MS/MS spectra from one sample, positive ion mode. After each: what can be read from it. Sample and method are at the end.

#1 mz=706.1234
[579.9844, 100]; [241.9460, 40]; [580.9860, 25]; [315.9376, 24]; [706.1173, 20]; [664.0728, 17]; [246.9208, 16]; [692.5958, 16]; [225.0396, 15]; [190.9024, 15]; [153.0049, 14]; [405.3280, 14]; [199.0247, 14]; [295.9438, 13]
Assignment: Formula C31H36BrF2NO8 ([M+K]+), rings plus double bonds: 13. No structure assigned. Observed at 837 s.
Annotated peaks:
246.9208 C8H2BrF2O2+
295.9438 C10H10BrKO3+•
579.9844 C22H18BrF2KNO8+
664.0728 C28H30BrF2KNO8+
706.1173 C31H36BrF2KNO8+ (precursor)

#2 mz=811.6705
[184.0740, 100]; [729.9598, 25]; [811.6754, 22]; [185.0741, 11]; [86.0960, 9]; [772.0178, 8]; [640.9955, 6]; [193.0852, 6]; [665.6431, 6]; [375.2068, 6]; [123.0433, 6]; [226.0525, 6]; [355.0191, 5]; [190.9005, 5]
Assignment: SM 42:3;O2, C47H91N2O6P, [M+H]+; sphingomyelin by its class-specific fragments. Observed at 839 s.
Annotated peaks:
86.0960 C5H12N+
123.0433 C7H7O2+
184.0740 C5H15NO4P+
193.0852 C11H13O3+
811.6754 C47H92N2O6P+ (precursor)

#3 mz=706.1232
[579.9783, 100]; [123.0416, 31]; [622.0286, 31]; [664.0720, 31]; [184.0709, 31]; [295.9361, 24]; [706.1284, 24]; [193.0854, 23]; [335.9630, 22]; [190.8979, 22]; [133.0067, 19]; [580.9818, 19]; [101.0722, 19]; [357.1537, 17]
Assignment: Best formula C28H31BrF3N3O10 as [M+H]+; not identified further. Observed at 848 s.
Annotated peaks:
123.0416 C5H6F3+
184.0709 C7H10N3O3+
193.0854 C11H13O3+
579.9783 C19H14BrF3N3O10+
622.0286 C22H20BrF3N3O10+
664.0720 C25H26BrF3N3O10+
706.1284 C28H32BrF3N3O10+ (precursor)

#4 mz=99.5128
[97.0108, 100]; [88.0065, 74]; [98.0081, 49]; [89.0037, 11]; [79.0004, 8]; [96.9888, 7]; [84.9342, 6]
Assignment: No confident match or formula. Observed at 867 s.

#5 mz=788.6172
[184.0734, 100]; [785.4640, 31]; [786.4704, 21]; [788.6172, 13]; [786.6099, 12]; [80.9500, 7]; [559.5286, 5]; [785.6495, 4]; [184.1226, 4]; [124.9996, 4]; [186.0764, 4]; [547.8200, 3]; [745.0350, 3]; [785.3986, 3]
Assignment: [M+H]+ of PC 36:1, C44H86NO8P (rule-based lipid annotation). Observed at 870 s.
Annotated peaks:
184.0734 C5H15NO4P+
559.5286 C34H71O5+
788.6172 C44H87NO8P+ (precursor)

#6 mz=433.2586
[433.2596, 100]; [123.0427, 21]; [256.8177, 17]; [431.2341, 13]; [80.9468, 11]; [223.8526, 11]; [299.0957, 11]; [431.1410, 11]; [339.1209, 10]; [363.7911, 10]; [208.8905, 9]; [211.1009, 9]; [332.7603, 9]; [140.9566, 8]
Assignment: Unassigned. Observed at 872 s.

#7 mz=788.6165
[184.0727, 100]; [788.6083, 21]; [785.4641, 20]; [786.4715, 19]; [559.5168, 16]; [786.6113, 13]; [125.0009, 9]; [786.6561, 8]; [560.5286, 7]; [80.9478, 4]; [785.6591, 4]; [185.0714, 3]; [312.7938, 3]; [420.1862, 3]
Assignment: Fragments are those of a phosphatidylcholine. Mass fits PC 36:1, C44H86NO8P, as [M+H]+. Observed at 872 s.
Annotated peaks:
184.0727 C5H15NO4P+
788.6083 C44H87NO8P+ (precursor)

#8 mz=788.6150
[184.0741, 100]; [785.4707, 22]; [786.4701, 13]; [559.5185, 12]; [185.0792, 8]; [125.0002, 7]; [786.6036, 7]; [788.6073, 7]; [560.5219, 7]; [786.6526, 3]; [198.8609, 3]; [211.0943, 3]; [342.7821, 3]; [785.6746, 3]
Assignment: phosphatidylcholine; PC 36:1; C44H86NO8P; [M+H]+. Observed at 874 s.
Annotated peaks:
125.0002 C2H6O4P+
184.0741 C5H15NO4P+
559.5185 C34H72O3P+
560.5219 C33H70NO5+
788.6073 C44H87NO8P+ (precursor)

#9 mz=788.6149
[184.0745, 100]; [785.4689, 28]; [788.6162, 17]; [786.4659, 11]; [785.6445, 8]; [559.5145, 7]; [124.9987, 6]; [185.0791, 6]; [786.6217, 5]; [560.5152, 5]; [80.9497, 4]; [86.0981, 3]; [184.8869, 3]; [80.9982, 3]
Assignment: phosphatidylcholine; PC 36:1; C44H86NO8P; [M+H]+. Only the total of carbons and double bonds is known. Observed at 876 s.
Annotated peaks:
560.5152 C33H71NO3P+
788.6162 C44H87NO8P+ (precursor)

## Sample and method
MS platform: maXis 4G
Run type: blank
Data set: Nobel twin study blood plasma
